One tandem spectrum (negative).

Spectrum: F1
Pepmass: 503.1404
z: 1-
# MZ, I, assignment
503.1406, 6850, C21H27O14- (precursor)
485.1288, 1660, 
221.0453, 9999, C11H9O5-
207.0655, 1260, 
205.0504, 1300, C11H9O4-
189.0555, 3210, C11H9O3-
177.0555, 2829, C10H9O3-
149.0607, 1700, C9H9O2-
147.0451, 2590, C9H7O2-
133.0659, 3750, C9H9O-
119.0500, 1880, C8H7O-
101.0244, 1400, C4H5O3-
93.0345, 2390, C6H5O-
89.0245, 1550, C3H5O3-
85.0294, 1379, C4H5O2-
83.0137, 1120, C4H3O2-
71.0138, 1920, C3H3O2-
59.0137, 2571, C2H3O2-
Interpretation: Likely formula C21H28O14 ([M-H]-, ion C21H27O14-). (p = 0.99). CE 27.5.
